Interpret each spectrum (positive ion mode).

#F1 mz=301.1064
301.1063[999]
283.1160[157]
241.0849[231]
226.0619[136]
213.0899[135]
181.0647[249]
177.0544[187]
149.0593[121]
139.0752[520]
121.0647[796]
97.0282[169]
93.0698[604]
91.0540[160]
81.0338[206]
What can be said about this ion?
Composition C17H17O5+; not identified further. Estimated probability 1.00. tR 215 s.
Annotated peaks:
- 81.0338 C5H5O+
- 91.0540 C7H7+
- 93.0698 C7H9+
- 97.0282 C5H5O2+
- 121.0647 C8H9O+
- 139.0752 C8H11O2+
- 149.0593 C9H9O2+
- 177.0544 C10H9O3+
- 181.0647 C13H9O+
- 213.0899 C14H13O2+ (loss of C3H4O3)
- 226.0619 C14H10O3+•
- 241.0849 C15H13O3+ (loss of C2H4O2)
- 301.1063 C17H17O5+ (precursor)

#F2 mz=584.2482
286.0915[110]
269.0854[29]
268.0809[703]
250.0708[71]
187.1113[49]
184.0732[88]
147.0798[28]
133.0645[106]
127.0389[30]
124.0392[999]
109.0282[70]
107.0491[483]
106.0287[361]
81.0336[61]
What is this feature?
Composition C31H38NO10+; not identified further. Estimated probability 0.98. tR 218 s.
Annotated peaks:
- 81.0336 C5H5O+
- 106.0287 C6H4NO+
- 107.0491 C7H7O+
- 109.0282 C6H5O2+
- 124.0392 C6H6NO2+
- 133.0645 C9H9O+
- 187.1113 C13H15O+
- 250.0708 C12H12NO5+
- 268.0809 C12H14NO6+
- 286.0915 C12H16NO7+

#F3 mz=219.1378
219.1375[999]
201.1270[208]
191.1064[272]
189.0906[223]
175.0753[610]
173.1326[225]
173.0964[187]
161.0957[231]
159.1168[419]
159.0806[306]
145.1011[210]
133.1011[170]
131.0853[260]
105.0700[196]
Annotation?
Composition C14H19O2+; not identified further. Estimated probability 1.00. tR 218 s.
Annotated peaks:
- 105.0700 C8H9+
- 131.0853 C10H11+ (loss of C4H8O2)
- 145.1011 C11H13+ (loss of C3H6O2)
- 159.0806 C11H11O+ (loss of C3H8O)
- 159.1168 C12H15+ (loss of C2H4O2)
- 161.0957 C11H13O+ (loss of C3H6O)
- 173.0964 C12H13O+ (loss of C2H6O)
- 173.1326 C13H17+ (loss of CH2O2)
- 175.0753 C11H11O2+ (loss of C3H8)
- 189.0906 C12H13O2+ (loss of C2H6)
- 191.1064 C12H15O2+ (loss of C2H4)
- 201.1270 C14H17O+ (loss of H2O)
- 219.1375 C14H19O2+ (precursor)

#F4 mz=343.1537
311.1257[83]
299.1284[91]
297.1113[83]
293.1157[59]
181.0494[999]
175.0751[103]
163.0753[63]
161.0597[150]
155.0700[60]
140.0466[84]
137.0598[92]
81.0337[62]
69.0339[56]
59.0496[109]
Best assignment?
Composition C20H23O5+; not identified further. Estimated probability 0.99. tR 222 s.
Annotated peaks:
- 59.0496 C3H7O+
- 69.0339 C4H5O+
- 81.0337 C5H5O+
- 137.0598 C8H9O2+
- 155.0700 C8H11O3+
- 161.0597 C10H9O2+
- 163.0753 C10H11O2+
- 175.0751 C11H11O2+
- 181.0494 C9H9O4+
- 297.1113 C18H17O4+ (loss of C2H6O)
- 299.1284 C18H19O4+ (loss of C2H4O)

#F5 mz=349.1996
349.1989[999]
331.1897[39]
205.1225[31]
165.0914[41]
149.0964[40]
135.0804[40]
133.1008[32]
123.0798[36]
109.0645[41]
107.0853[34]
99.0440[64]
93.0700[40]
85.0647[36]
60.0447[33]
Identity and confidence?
Composition C20H29O5+; not identified further. Estimated probability 0.99. tR 224 s.
Annotated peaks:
- 85.0647 C5H9O+
- 93.0700 C7H9+
- 99.0440 C5H7O2+
- 107.0853 C8H11+
- 109.0645 C7H9O+
- 149.0964 C10H13O+
- 165.0914 C10H13O2+
- 205.1225 C13H17O2+
- 331.1897 C20H27O4+ (loss of H2O)
- 349.1989 C20H29O5+ (precursor)

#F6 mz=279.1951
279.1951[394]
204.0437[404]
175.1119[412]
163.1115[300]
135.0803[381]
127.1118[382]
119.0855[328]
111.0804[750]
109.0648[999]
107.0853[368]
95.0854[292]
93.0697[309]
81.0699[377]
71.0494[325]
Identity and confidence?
Composition C17H27O3+; not identified further. Estimated probability 0.99. tR 226 s.
Annotated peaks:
- 71.0494 C4H7O+
- 81.0699 C6H9+
- 93.0697 C7H9+
- 95.0854 C7H11+
- 107.0853 C8H11+
- 109.0648 C7H9O+
- 111.0804 C7H11O+
- 119.0855 C9H11+
- 127.1118 C8H15O+
- 163.1115 C11H15O+
- 175.1119 C12H15O+
- 279.1951 C17H27O3+ (precursor)

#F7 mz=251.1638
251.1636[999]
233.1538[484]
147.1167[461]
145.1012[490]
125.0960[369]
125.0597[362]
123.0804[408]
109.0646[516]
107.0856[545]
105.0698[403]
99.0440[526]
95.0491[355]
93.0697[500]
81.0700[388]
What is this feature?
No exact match. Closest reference: 1-methyl-4-(6-methylhept-5-en-2-yl)-2,3-dioxabicyclo[2.2.2]oct-5-ene, CC(C)=CCCC(C)C12C=CC(C)(CC1)OO2 ([M+H]+ 237.1849), shifted by +13.9793 (+O -H2). 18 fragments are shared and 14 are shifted. Formula C15H22O3, [M+H]+. Treat the relationship as a lead only. tR 226 s.
Annotated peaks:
- 81.0700 C6H9+
- 93.0697 C7H9+
- 95.0491 C6H7O+
- 99.0440 C5H7O2+
- 105.0698 C8H9+
- 107.0856 C8H11+
- 109.0646 C7H9O+
- 125.0597 C7H9O2+
- 145.1012 C11H13+
- 147.1167 C11H15+
- 233.1538 C15H21O2+ (loss of H2O)
- 251.1636 C15H23O3+ (precursor)

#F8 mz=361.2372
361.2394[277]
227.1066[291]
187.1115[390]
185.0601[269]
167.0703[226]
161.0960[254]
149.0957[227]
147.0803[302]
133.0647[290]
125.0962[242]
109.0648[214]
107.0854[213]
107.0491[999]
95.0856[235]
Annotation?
Composition C22H33O4+; not identified further. Estimated probability 0.99. tR 227 s.
Annotated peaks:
- 95.0856 C7H11+
- 107.0491 C7H7O+
- 107.0854 C8H11+
- 109.0648 C7H9O+
- 133.0647 C9H9O+
- 147.0803 C10H11O+
- 149.0957 C10H13O+
- 161.0960 C11H13O+
- 167.0703 C9H11O3+
- 185.0601 C12H9O2+
- 187.1115 C13H15O+
- 361.2394 C22H33O4+ (precursor)

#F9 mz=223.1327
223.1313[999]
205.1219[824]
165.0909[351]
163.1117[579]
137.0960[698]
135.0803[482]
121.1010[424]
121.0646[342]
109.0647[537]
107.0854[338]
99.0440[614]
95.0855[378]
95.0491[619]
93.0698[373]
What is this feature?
Composition C13H19O3+; not identified further. Estimated probability 1.00. tR 227 s.
Annotated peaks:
- 93.0698 C7H9+
- 95.0491 C6H7O+
- 95.0855 C7H11+
- 99.0440 C5H7O2+
- 107.0854 C8H11+
- 109.0647 C7H9O+
- 121.0646 C8H9O+
- 137.0960 C9H13O+ (loss of C4H6O2)
- 163.1117 C11H15O+ (loss of C2H4O2)
- 165.0909 C10H13O2+ (loss of C3H6O)
- 205.1219 C13H17O2+ (loss of H2O)
- 223.1313 C13H19O3+ (precursor)

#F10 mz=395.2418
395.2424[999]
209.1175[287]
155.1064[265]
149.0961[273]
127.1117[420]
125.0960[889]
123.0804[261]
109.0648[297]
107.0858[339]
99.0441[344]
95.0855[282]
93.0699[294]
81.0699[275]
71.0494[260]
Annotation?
Ion formula probably C22H35O6+. Estimated probability 0.67. tR 230 s.
Annotated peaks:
- 71.0494 C4H7O+
- 81.0699 C6H9+
- 93.0699 C7H9+
- 95.0855 C7H11+
- 99.0441 C5H7O2+
- 107.0858 C8H11+
- 109.0648 C7H9O+
- 127.1117 C8H15O+
- 149.0961 C10H13O+
- 155.1064 C9H15O2+
- 209.1175 C12H17O3+
- 395.2424 C22H35O6+ (precursor)

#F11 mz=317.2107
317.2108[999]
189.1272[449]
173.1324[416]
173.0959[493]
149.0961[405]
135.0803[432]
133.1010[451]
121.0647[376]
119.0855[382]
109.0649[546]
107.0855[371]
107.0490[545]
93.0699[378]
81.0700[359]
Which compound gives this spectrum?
Likely formula C20H28O3 ([M+H]+, ion C20H29O3+). Estimated probability 0.97. tR 234 s.
Annotated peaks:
- 81.0700 C6H9+
- 93.0699 C7H9+
- 107.0490 C7H7O+
- 107.0855 C8H11+
- 109.0649 C7H9O+
- 119.0855 C9H11+
- 121.0647 C8H9O+
- 149.0961 C10H13O+
- 173.0959 C12H13O+
- 173.1324 C13H17+
- 189.1272 C13H17O+
- 317.2108 C20H29O3+ (precursor)
Candidates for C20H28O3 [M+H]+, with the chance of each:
- 5,6-epoxyretinoate, CC(C=CC12OC1(C)CCCC2(C)C)=CC=CC(C)=CC(=O)O: 0.16
- none of these: 0.84

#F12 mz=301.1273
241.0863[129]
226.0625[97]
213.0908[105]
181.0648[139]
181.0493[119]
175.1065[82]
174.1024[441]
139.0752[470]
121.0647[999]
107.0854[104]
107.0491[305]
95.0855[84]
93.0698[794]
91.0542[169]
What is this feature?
Composition C14H21O7+; not identified further. Estimated probability 1.00. tR 236 s.
Annotated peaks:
- 91.0542 C7H7+
- 93.0698 C7H9+
- 95.0855 C7H11+
- 107.0491 C7H7O+
- 107.0854 C8H11+
- 121.0647 C8H9O+
- 139.0752 C8H11O2+
- 181.0493 C9H9O4+
- 181.0648 C13H9O+

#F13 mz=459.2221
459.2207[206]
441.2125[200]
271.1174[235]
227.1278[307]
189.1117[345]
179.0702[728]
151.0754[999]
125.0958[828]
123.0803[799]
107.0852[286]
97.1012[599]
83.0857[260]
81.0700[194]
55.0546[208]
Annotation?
Likely formula C22H34O10 ([M+H]+, ion C22H35O10+). Estimated probability 0.84. tR 240 s.
Annotated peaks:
- 55.0546 C4H7+
- 81.0700 C6H9+
- 83.0857 C6H11+
- 97.1012 C7H13+
- 107.0852 C8H11+
- 151.0754 C9H11O2+
- 179.0702 C10H11O3+
- 189.1117 C9H17O4+
- 227.1278 C12H19O4+
- 271.1174 C13H19O6+
- 441.2125 C22H33O9+ (loss of H2O)
- 459.2207 C22H35O10+ (precursor)

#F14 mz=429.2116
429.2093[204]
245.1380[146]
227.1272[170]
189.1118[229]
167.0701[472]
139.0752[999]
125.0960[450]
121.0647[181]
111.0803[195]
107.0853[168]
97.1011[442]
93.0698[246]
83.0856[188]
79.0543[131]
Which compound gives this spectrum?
Composition C21H33O9+; not identified further. Estimated probability 0.95. tR 241 s.
Annotated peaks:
- 79.0543 C6H7+
- 83.0856 C6H11+
- 93.0698 C7H9+
- 97.1011 C7H13+
- 107.0853 C8H11+
- 111.0803 C7H11O+
- 121.0647 C8H9O+
- 139.0752 C8H11O2+
- 167.0701 C9H11O3+
- 189.1118 C9H17O4+
- 227.1272 C12H19O4+
- 245.1380 C12H21O5+
- 429.2093 C21H33O9+ (precursor)

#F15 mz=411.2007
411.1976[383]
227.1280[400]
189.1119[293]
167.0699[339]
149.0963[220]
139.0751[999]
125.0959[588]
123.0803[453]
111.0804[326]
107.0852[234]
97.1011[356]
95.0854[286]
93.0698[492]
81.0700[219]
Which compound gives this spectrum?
Ion formula probably C21H31O8+. Estimated probability 0.81. tR 241 s.
Annotated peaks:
- 81.0700 C6H9+
- 93.0698 C7H9+
- 95.0854 C7H11+
- 97.1011 C7H13+
- 107.0852 C8H11+
- 111.0804 C7H11O+
- 139.0751 C8H11O2+
- 149.0963 C10H13O+
- 167.0699 C9H11O3+
- 189.1119 C9H17O4+
- 227.1280 C12H19O4+
- 411.1976 C21H31O8+ (precursor)

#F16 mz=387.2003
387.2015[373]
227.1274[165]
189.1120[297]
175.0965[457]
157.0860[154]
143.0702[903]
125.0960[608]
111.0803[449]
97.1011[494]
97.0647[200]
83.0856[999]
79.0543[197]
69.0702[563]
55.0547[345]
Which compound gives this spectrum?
Composition C19H31O8+; not identified further. Estimated probability 0.96. tR 244 s.
Annotated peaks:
- 55.0547 C4H7+
- 69.0702 C5H9+
- 79.0543 C6H7+
- 83.0856 C6H11+
- 97.0647 C6H9O+
- 97.1011 C7H13+
- 111.0803 C7H11O+
- 143.0702 C7H11O3+
- 157.0860 C8H13O3+
- 175.0965 C8H15O4+
- 189.1120 C9H17O4+
- 227.1274 C12H19O4+
- 387.2015 C19H31O8+ (precursor)

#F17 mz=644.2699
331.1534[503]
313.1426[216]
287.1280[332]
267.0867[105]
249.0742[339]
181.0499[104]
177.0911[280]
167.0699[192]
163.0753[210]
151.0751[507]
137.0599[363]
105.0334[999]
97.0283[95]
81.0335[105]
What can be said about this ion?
Composition C33H42NO12+; not identified further. Likely class: 2-arylbenzofuran flavonoids. Estimated probability 0.99. tR 244 s.
Annotated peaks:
- 81.0335 C5H5O+
- 97.0283 C5H5O2+
- 105.0334 C7H5O+
- 137.0599 C8H9O2+
- 151.0751 C9H11O2+
- 163.0753 C10H11O2+
- 167.0699 C9H11O3+
- 177.0911 C11H13O2+
- 181.0499 C9H9O4+
- 267.0867 C13H15O6+
- 287.1280 C17H19O4+
- 313.1426 C19H21O4+
- 331.1534 C19H23O5+

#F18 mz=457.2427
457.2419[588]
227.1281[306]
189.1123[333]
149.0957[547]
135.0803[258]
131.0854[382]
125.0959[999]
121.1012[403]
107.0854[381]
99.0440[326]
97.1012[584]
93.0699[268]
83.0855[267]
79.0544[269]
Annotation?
Ion formula probably C23H37O9+. Estimated probability 0.56. tR 244 s.
Annotated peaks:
- 79.0544 C6H7+
- 83.0855 C6H11+
- 93.0699 C7H9+
- 97.1012 C7H13+
- 99.0440 C5H7O2+
- 107.0854 C8H11+
- 131.0854 C10H11+
- 149.0957 C10H13O+
- 189.1123 C9H17O4+
- 227.1281 C12H19O4+
- 457.2419 C23H37O9+ (precursor)

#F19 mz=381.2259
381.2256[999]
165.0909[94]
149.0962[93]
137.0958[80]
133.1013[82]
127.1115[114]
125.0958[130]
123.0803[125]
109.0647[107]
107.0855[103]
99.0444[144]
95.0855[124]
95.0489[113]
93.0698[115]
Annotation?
Ion formula probably C21H33O6+. Estimated probability 0.74. tR 245 s.
Annotated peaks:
- 93.0698 C7H9+
- 95.0489 C6H7O+
- 95.0855 C7H11+
- 99.0444 C5H7O2+
- 107.0855 C8H11+
- 109.0647 C7H9O+
- 127.1115 C8H15O+
- 137.0958 C9H13O+
- 149.0962 C10H13O+
- 165.0909 C10H13O2+
- 381.2256 C21H33O6+ (precursor)

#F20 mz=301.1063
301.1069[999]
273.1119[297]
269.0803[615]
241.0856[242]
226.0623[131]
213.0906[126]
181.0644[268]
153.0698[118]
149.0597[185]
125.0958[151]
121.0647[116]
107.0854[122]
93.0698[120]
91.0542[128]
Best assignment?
Composition C17H17O5+; not identified further. Estimated probability 1.00. tR 246 s.
Annotated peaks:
- 91.0542 C7H7+
- 93.0698 C7H9+
- 107.0854 C8H11+
- 121.0647 C8H9O+
- 149.0597 C9H9O2+
- 153.0698 C12H9+
- 181.0644 C13H9O+
- 213.0906 C14H13O2+ (loss of C3H4O3)
- 226.0623 C14H10O3+•
- 241.0856 C15H13O3+ (loss of C2H4O2)
- 269.0803 C16H13O4+ (loss of CH4O)
- 273.1119 C16H17O4+ (loss of CO)
- 301.1069 C17H17O5+ (precursor)

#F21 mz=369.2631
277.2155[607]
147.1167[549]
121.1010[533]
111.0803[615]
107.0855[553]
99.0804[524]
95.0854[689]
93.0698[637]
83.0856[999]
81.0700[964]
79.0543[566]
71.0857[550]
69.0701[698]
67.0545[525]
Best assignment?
Composition C21H37O5+; not identified further. Estimated probability 0.98. tR 247 s.
Annotated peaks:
- 67.0545 C5H7+
- 69.0701 C5H9+
- 71.0857 C5H11+
- 79.0543 C6H7+
- 81.0700 C6H9+
- 83.0856 C6H11+
- 93.0698 C7H9+
- 95.0854 C7H11+
- 99.0804 C6H11O+
- 107.0855 C8H11+
- 111.0803 C7H11O+
- 147.1167 C11H15+
- 277.2155 C18H29O2+ (loss of C3H8O3)

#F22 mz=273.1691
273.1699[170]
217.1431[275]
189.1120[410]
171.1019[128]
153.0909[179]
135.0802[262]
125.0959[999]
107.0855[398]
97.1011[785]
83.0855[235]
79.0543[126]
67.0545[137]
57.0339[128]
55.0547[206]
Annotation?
Likely formula C14H24O5 ([M+H]+, ion C14H25O5+). Estimated probability 0.81. tR 248 s.
Annotated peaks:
- 55.0547 C4H7+
- 57.0339 C3H5O+
- 67.0545 C5H7+
- 79.0543 C6H7+
- 83.0855 C6H11+
- 97.1011 C7H13+
- 107.0855 C8H11+
- 153.0909 C9H13O2+
- 171.1019 C9H15O3+
- 189.1120 C9H17O4+ (loss of C5H8O)
- 217.1431 C11H21O4+ (loss of C3H4O)
- 273.1699 C14H25O5+ (precursor)

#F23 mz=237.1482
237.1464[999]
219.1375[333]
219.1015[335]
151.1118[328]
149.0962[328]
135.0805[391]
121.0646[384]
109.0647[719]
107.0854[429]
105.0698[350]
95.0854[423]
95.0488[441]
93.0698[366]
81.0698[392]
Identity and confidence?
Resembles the [M+H-2H2O]+ spectrum of Dihydroartemisinin (CC1CCC2C(C)C(O)OC3OC4(C)CCC1C32OO4, m/z 249.1485); the precursor differs by -C. 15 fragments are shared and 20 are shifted. Ion formula C14H21O3+. The link is tentative. tR 249 s.
Annotated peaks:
- 81.0698 C6H9+
- 93.0698 C7H9+
- 95.0488 C6H7O+
- 95.0854 C7H11+
- 105.0698 C8H9+
- 107.0854 C8H11+
- 109.0647 C7H9O+
- 121.0646 C8H9O+
- 149.0962 C10H13O+ (loss of C4H8O2)
- 151.1118 C10H15O+ (loss of C4H6O2)
- 219.1375 C14H19O2+ (loss of H2O)
- 237.1464 C14H21O3+ (precursor)

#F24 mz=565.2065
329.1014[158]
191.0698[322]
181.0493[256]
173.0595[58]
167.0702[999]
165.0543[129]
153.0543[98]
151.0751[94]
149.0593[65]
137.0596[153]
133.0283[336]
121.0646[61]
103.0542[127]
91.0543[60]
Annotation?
Composition C31H33O10+; not identified further. Estimated probability 0.93. tR 250 s.
Annotated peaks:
- 91.0543 C7H7+
- 103.0542 C8H7+
- 121.0646 C8H9O+
- 133.0283 C8H5O2+
- 137.0596 C8H9O2+
- 149.0593 C9H9O2+
- 151.0751 C9H11O2+
- 153.0543 C8H9O3+
- 165.0543 C9H9O3+
- 167.0702 C9H11O3+
- 173.0595 C11H9O2+
- 181.0493 C9H9O4+
- 191.0698 C11H11O3+
- 329.1014 C18H17O6+

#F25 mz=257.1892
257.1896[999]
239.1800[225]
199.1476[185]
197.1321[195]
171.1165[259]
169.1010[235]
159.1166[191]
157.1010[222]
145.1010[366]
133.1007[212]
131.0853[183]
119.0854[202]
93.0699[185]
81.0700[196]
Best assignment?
Composition C18H25O+; not identified further. Estimated probability 1.00. tR 252 s.
Annotated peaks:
- 81.0700 C6H9+
- 93.0699 C7H9+
- 119.0854 C9H11+
- 131.0853 C10H11+
- 145.1010 C11H13+
- 157.1010 C12H13+
- 159.1166 C12H15+ (loss of C6H10O)
- 169.1010 C13H13+ (loss of C5H12O)
- 171.1165 C13H15+ (loss of C5H10O)
- 197.1321 C15H17+ (loss of C3H8O)
- 199.1476 C15H19+ (loss of C3H6O)
- 239.1800 C18H23+ (loss of H2O)
- 257.1896 C18H25O+ (precursor)

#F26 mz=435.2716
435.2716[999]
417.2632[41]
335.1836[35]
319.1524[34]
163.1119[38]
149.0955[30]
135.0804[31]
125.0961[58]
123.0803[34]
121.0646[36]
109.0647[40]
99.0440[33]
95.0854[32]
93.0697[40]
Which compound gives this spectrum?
Composition C25H39O6+; not identified further. Estimated probability 0.99. tR 252 s.
Annotated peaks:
- 93.0697 C7H9+
- 95.0854 C7H11+
- 99.0440 C5H7O2+
- 109.0647 C7H9O+
- 121.0646 C8H9O+
- 149.0955 C10H13O+
- 163.1119 C11H15O+
- 417.2632 C25H37O5+ (loss of H2O)
- 435.2716 C25H39O6+ (precursor)

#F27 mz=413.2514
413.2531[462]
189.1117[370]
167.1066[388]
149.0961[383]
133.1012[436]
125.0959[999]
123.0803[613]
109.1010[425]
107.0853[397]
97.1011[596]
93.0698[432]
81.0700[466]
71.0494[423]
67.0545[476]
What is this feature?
Ion formula probably C22H37O7+. Estimated probability 0.64. tR 253 s.
Annotated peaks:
- 67.0545 C5H7+
- 71.0494 C4H7O+
- 81.0700 C6H9+
- 93.0698 C7H9+
- 97.1011 C7H13+
- 107.0853 C8H11+
- 109.1010 C8H13+
- 149.0961 C10H13O+
- 167.1066 C10H15O2+
- 189.1117 C9H17O4+
- 413.2531 C22H37O7+ (precursor)

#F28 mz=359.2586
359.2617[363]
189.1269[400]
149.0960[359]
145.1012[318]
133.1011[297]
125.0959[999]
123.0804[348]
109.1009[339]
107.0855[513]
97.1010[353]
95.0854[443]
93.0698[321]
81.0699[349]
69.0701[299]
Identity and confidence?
Ion formula probably C23H35O3+. Estimated probability 0.78. tR 255 s.
Annotated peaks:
- 69.0701 C5H9+
- 81.0699 C6H9+
- 93.0698 C7H9+
- 95.0854 C7H11+
- 97.1010 C7H13+
- 107.0855 C8H11+
- 109.1009 C8H13+
- 145.1012 C11H13+
- 149.0960 C10H13O+
- 189.1269 C13H17O+
- 359.2617 C23H35O3+ (precursor)

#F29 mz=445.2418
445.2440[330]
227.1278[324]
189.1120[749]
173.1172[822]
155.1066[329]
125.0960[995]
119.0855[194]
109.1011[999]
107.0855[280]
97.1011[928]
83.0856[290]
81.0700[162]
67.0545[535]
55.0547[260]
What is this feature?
Likely formula C22H36O9 ([M+H]+, ion C22H37O9+). Estimated probability 0.73. tR 257 s.
Annotated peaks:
- 55.0547 C4H7+
- 67.0545 C5H7+
- 81.0700 C6H9+
- 83.0856 C6H11+
- 97.1011 C7H13+
- 107.0855 C8H11+
- 109.1011 C8H13+
- 119.0855 C9H11+
- 155.1066 C9H15O2+
- 173.1172 C9H17O3+
- 189.1120 C9H17O4+
- 227.1278 C12H19O4+
- 445.2440 C22H37O9+ (precursor)

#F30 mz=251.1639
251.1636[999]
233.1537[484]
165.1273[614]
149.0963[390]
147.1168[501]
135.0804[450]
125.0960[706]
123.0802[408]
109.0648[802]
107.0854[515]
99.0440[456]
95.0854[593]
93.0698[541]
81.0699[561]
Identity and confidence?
Composition C15H23O3+; not identified further. Estimated probability 1.00. tR 257 s.
Annotated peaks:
- 81.0699 C6H9+
- 93.0698 C7H9+
- 95.0854 C7H11+
- 99.0440 C5H7O2+
- 107.0854 C8H11+
- 109.0648 C7H9O+
- 147.1168 C11H15+
- 149.0963 C10H13O+
- 165.1273 C11H17O+ (loss of C4H6O2)
- 233.1537 C15H21O2+ (loss of H2O)
- 251.1636 C15H23O3+ (precursor)

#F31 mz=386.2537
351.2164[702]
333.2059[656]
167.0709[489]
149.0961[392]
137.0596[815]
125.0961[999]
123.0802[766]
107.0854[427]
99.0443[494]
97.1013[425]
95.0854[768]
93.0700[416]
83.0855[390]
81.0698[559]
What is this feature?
Likely formula C20H32O6 ([M+NH4]+, ion C20H36NO6+). Estimated probability 0.94. tR 258 s.
Annotated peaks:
- 81.0698 C6H9+
- 83.0855 C6H11+
- 93.0700 C7H9+
- 95.0854 C7H11+
- 97.1013 C7H13+
- 99.0443 C5H7O2+
- 107.0854 C8H11+
- 137.0596 C8H9O2+
- 149.0961 C10H13O+
- 167.0709 C9H11O3+
- 333.2059 C20H29O4+ (loss of 2 H2O + NH3)
- 351.2164 C20H31O5+ (loss of H2O + NH3)

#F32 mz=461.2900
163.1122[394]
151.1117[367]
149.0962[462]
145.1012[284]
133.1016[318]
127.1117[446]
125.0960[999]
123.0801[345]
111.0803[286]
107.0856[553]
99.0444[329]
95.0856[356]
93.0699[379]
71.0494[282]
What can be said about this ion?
Composition C27H41O6+; not identified further. Estimated probability 0.93. tR 262 s.
Annotated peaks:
- 71.0494 C4H7O+
- 93.0699 C7H9+
- 95.0856 C7H11+
- 99.0444 C5H7O2+
- 107.0856 C8H11+
- 111.0803 C7H11O+
- 127.1117 C8H15O+
- 145.1012 C11H13+
- 149.0962 C10H13O+
- 151.1117 C10H15O+
- 163.1122 C11H15O+

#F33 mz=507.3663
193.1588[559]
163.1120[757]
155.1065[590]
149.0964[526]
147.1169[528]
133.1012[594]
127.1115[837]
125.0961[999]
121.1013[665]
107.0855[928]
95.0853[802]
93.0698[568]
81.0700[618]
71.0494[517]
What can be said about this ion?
Composition C30H51O6+; not identified further. Likely class: Prenol lipids. Estimated probability 0.93. tR 264 s.
Annotated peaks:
- 71.0494 C4H7O+
- 81.0700 C6H9+
- 93.0698 C7H9+
- 95.0853 C7H11+
- 107.0855 C8H11+
- 127.1115 C8H15O+
- 147.1169 C11H15+
- 149.0964 C10H13O+
- 155.1065 C9H15O2+
- 163.1120 C11H15O+
- 193.1588 C13H21O+

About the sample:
Organism: Homo sapiens
Mass spectrometer: Q Exactive
Preparation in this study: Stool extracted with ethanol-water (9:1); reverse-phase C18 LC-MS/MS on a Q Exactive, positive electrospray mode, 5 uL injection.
Extract: ethanol-water (9:1)
Material: stool
Method: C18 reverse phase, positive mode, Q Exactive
Time: visit 2
Treatment: sleep restriction/sleep loss
Dataset: ONR Primary - Stool
